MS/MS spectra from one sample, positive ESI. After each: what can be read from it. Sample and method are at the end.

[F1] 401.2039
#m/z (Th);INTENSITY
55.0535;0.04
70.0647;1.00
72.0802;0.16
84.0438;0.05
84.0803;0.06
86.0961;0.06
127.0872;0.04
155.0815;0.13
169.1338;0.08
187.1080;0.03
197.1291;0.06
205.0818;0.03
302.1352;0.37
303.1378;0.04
Ion C17H29N4O7+, likely [M+H]+ of C17H28N4O7; structure open. Class: Polypeptides. Retention time: 5.6 min.
Possible structures for C17H28N4O7 [M+H]+ (probability): CC(C)C(N)C(=O)N1CCCC1C(=O)NCC(=O)NC(CCC(=O)O)C(=O)O (in silico): 20% | something else: 80%

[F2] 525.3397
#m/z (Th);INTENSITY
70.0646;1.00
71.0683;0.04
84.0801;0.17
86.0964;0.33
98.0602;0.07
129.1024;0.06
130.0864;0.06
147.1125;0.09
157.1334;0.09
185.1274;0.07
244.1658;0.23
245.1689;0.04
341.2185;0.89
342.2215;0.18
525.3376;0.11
Peaks explained: 341.2185 C16H29N4O4+, 244.1658 C11H22N3O3+, 86.0964 C5H12N+, 70.0646 C4H8N+. Ion C25H45N6O6+, likely [M+H]+ of C25H44N6O6; structure open. Class: Polypeptides. Retention time: 5.5 min.
Possible structures for C25H44N6O6 [M+H]+ (probability): CCC(C)C(NC(=O)C(C)N)C(=O)N1CCCC1C(=O)N1CCCC1C(=O)NC(CCCCN)C(=O)O (in silico): 15% | CC(C)CC(NC(=O)C(C)N)C(=O)N1CCCC1C(=O)N1CCCC1C(=O)NC(CCCCN)C(=O)O (in silico): 9% | something else: 76%

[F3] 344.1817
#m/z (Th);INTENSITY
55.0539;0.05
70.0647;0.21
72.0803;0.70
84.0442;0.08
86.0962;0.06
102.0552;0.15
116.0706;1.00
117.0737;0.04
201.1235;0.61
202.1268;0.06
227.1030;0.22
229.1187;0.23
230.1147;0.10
Peaks explained: 229.1187 C10H17N2O4+, 227.1030 C10H15N2O4+, 201.1235 C9H17N2O3+, 116.0706 C5H10NO2+, 72.0803 C4H10N+, 70.0647 C4H8N+. Ion C15H26N3O6+, likely [M+H]+ of C15H25N3O6; structure open. Class: Carboxylic acids and derivatives. Retention time: 5.5 min.
Possible structures for C15H25N3O6 [M+H]+ (probability): Val-Glu-Pro, CC(C)C(N)C(=O)NC(CCC(=O)O)C(=O)N1CCCC1C(=O)O: 38% | Glu-Val-Pro, CC(C)C(NC(=O)C(N)CCC(=O)O)C(=O)N1CCCC1C(=O)O: 11% | something else: 51%

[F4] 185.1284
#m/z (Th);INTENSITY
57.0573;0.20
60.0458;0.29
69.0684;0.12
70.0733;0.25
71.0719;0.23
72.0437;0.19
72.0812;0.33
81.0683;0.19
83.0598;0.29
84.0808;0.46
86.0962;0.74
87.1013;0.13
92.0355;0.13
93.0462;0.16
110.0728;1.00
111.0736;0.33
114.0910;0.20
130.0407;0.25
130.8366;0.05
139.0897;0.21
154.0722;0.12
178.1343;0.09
Main product ions: 86.0962 C5H12N+, 84.0808 C5H10N+, 72.0812 C4H10N+. The ion is C9H17N2O2+. Retention time: 5.5 min.

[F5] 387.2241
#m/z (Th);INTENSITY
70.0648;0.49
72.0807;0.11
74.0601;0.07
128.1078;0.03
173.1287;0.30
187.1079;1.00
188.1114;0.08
Ion C17H31N4O6+, likely [M+H]+ of C17H30N4O6; structure open. Retention time: 5.6 min.
Possible structures for C17H30N4O6 [M+H]+ (probability): CC(NC(=O)C1CCCN1C(=O)C(NC(=O)C(N)C(C)O)C(C)C)C(=O)O (in silico): 21% | something else: 79%

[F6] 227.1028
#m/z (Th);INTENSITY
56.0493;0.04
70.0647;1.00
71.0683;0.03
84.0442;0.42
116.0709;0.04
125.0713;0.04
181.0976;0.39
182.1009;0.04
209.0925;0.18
Assigned ions: 84.0442 C4H6NO+, 70.0647 C4H8N+. The ion is C10H15N2O4+. Class: Carboxylic acids and derivatives. Retention time: 5.5 min.

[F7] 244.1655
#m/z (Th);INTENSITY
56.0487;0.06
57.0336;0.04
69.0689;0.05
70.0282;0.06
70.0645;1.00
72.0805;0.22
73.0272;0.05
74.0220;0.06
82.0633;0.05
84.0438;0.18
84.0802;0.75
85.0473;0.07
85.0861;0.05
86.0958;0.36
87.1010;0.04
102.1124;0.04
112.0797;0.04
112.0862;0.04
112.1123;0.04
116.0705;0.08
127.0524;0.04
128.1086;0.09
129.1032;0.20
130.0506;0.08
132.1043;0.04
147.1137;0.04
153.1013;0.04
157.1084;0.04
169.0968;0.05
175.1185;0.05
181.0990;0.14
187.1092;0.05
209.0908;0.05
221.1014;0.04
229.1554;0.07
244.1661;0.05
Peaks explained: 129.1032 C6H13N2O+, 86.0958 C5H12N+, 84.0802 C5H10N+, 84.0438 C4H6NO+, 72.0805 C4H10N+, 70.0645 C4H8N+. The ion is C11H22N3O3+. Class: Carboxylic acids and derivatives. May be an in-source fragment. Retention time: 5.5 min.

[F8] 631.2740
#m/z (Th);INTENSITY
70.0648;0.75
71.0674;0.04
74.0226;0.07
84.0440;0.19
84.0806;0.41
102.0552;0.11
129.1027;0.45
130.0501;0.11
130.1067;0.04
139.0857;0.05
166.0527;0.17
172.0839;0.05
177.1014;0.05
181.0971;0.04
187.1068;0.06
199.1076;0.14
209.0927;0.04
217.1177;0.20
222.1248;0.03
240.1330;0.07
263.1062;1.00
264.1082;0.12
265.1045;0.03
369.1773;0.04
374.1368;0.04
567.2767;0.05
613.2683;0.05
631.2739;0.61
Peaks explained: 217.1177 C9H17N2O4+, 129.1027 C6H13N2O+, 84.0806 C5H10N+, 70.0648 C4H8N+. Ion C26H43N6O10S+, likely [M+H]+ of C26H42N6O10S; structure open. Retention time: 5.6 min.
Possible structures for C26H42N6O10S [M+H]+ (probability): CS(=O)CCC(NC(=O)C1CCCN1C(=O)C(CCC(=O)O)NC(=O)C(CCCCN)NC(=O)C1CCC(=O)N1)C(=O)O (in silico): 21% | something else: 79%

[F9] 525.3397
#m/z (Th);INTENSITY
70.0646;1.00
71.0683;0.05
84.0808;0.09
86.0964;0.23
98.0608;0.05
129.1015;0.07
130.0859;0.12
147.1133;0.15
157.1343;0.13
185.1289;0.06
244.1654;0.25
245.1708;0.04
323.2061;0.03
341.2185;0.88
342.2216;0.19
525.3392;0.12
Assigned ions: 341.2185 C16H29N4O4+, 244.1654 C11H22N3O3+, 157.1343 C8H17N2O+, 147.1133 C6H15N2O2+, 86.0964 C5H12N+, 70.0646 C4H8N+. Ion C25H45N6O6+, likely [M+H]+ of C25H44N6O6; structure open. Class: Polypeptides. Retention time: 5.5 min.
Possible structures for C25H44N6O6 [M+H]+ (probability): CCC(C)C(NC(=O)C(C)N)C(=O)N1CCCC1C(=O)N1CCCC1C(=O)NC(CCCCN)C(=O)O (in silico): 15% | CC(C)CC(NC(=O)C(C)N)C(=O)N1CCCC1C(=O)N1CCCC1C(=O)NC(CCCCN)C(=O)O (in silico): 9% | something else: 76%

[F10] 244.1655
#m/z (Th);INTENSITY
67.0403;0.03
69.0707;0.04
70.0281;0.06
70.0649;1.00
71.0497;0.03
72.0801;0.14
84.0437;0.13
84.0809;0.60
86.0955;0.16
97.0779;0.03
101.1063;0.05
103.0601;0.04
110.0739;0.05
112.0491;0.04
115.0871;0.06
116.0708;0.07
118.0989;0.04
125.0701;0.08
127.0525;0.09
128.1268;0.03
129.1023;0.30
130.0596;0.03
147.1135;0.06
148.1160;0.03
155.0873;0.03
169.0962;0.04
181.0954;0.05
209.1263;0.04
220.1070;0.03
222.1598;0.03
Fragments: 129.1023 C6H13N2O+, 84.0809 C5H10N+, 70.0649 C4H8N+. The ion is C11H22N3O3+. Class: Carboxylic acids and derivatives. May be an in-source fragment. Retention time: 5.5 min.

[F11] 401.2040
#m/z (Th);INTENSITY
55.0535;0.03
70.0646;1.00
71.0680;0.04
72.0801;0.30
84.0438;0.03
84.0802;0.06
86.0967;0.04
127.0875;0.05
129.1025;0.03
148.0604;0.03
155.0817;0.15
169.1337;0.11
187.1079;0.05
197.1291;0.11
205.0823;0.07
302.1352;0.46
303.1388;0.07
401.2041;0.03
Main product ions: 302.1352 C12H20N3O6+, 155.0817 C7H11N2O2+, 72.0801 C4H10N+, 70.0646 C4H8N+. Ion C17H29N4O7+, likely [M+H]+ of C17H28N4O7; structure open. Class: Polypeptides. Retention time: 5.5 min.
Possible structures for C17H28N4O7 [M+H]+ (probability): CC(C)C(N)C(=O)N1CCCC1C(=O)NCC(=O)NC(CCC(=O)O)C(=O)O (in silico): 20% | something else: 80%

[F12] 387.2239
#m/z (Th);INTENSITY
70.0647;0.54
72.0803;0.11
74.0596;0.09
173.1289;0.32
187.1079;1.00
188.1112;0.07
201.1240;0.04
Main product ions: 187.1079 C8H15N2O3+, 173.1289 C8H17N2O2+, 74.0596 C3H8NO+, 72.0803 C4H10N+, 70.0647 C4H8N+. Ion C17H31N4O6+, likely [M+H]+ of C17H30N4O6; structure open. Retention time: 5.6 min.
Possible structures for C17H30N4O6 [M+H]+ (probability): CC(NC(=O)C1CCCN1C(=O)C(NC(=O)C(N)C(C)O)C(C)C)C(=O)O (in silico): 21% | something else: 79%

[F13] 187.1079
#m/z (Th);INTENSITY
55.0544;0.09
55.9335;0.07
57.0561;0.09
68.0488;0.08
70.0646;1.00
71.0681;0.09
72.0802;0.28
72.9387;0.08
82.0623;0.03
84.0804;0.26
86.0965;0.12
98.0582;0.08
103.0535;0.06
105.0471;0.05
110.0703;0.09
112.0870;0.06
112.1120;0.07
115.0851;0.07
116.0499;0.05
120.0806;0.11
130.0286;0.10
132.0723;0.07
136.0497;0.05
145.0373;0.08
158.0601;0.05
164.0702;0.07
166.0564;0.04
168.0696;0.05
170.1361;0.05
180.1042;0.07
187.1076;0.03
Main product ions: 72.0802 C4H10N+, 70.0646 C4H8N+. Ion C8H15N2O3+, likely [M+H]+ of C8H14N2O3; structure open. Class: Carboxylic acids and derivatives. Retention time: 5.6 min.
Possible structures for C8H14N2O3 [M+H]+ (probability): Alanyl-proline, CC(N)C(=O)N1CCCC1C(=O)O: 7% | H-pro-ala-oh, CC(NC(=O)C1CCCN1)C(=O)O: 5% | Methyl prolylglycinate, COC(=O)CNC(=O)C1CCCN1: 3% | something else: 85%

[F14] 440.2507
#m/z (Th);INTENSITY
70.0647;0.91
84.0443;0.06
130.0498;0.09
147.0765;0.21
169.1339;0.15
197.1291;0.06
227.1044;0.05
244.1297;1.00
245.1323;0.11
Main product ions: 244.1297 C10H18N3O4+, 169.1339 C9H17N2O+, 147.0765 C5H11N2O3+, 70.0647 C4H8N+. Ion C20H34N5O6+, likely [M+H]+ of C20H33N5O6; structure open. Class: Polypeptides. Retention time: 5.6 min.
Possible structures for C20H33N5O6 [M+H]+ (probability): CC(C)C(NC(=O)C1CCCN1)C(=O)N1CCCC1C(=O)NC(CCC(N)=O)C(=O)O (in silico): 22% | something else: 78%

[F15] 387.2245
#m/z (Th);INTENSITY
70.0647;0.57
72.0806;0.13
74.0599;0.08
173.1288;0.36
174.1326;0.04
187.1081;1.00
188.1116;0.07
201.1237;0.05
Main product ions: 201.1237 C9H17N2O3+, 187.1081 C8H15N2O3+, 173.1288 C8H17N2O2+, 74.0599 C3H8NO+, 72.0806 C4H10N+, 70.0647 C4H8N+. Ion C17H31N4O6+, likely [M+H]+ of C17H30N4O6; structure open. Retention time: 5.5 min.
Possible structures for C17H30N4O6 [M+H]+ (probability): CC(NC(=O)C1CCCN1C(=O)C(NC(=O)C(N)C(C)O)C(C)C)C(=O)O (in silico): 21% | something else: 79%

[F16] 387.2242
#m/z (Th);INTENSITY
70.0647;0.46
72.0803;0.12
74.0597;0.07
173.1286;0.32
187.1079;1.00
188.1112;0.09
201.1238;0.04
Fragment formulas: 187.1079 C8H15N2O3+, 70.0647 C4H8N+. Ion C17H31N4O6+, likely [M+H]+ of C17H30N4O6; structure open. Retention time: 5.6 min.
Possible structures for C17H30N4O6 [M+H]+ (probability): CC(NC(=O)C1CCCN1C(=O)C(NC(=O)C(N)C(C)O)C(C)C)C(=O)O (in silico): 21% | something else: 79%

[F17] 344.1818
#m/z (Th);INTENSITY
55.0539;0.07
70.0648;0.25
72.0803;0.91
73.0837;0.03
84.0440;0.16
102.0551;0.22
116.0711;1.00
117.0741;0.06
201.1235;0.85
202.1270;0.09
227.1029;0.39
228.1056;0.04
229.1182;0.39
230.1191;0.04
Peaks explained: 227.1029 C10H15N2O4+, 201.1235 C9H17N2O3+, 116.0711 C5H10NO2+, 72.0803 C4H10N+. Ion C15H26N3O6+, likely [M+H]+ of C15H25N3O6; structure open. Class: Carboxylic acids and derivatives. Retention time: 5.5 min.
Possible structures for C15H25N3O6 [M+H]+ (probability): Val-Glu-Pro, CC(C)C(N)C(=O)NC(CCC(=O)O)C(=O)N1CCCC1C(=O)O: 38% | Glu-Val-Pro, CC(C)C(NC(=O)C(N)CCC(=O)O)C(=O)N1CCCC1C(=O)O: 11% | something else: 51%

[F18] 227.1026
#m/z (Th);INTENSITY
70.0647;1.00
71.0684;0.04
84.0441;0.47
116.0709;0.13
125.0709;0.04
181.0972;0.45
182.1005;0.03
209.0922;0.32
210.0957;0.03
Fragments: 84.0441 C4H6NO+, 70.0647 C4H8N+. The ion is C10H15N2O4+. Class: Carboxylic acids and derivatives. Retention time: 5.5 min.

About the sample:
Source: Pseudomonas aeruginosa
Acquired on: timsTOF Pro
Medium: LB medium
Material: bacterial cell pellet
Extract: methanol
Strain: isolate CH2682
Time: grown to OD600 about 2
Method: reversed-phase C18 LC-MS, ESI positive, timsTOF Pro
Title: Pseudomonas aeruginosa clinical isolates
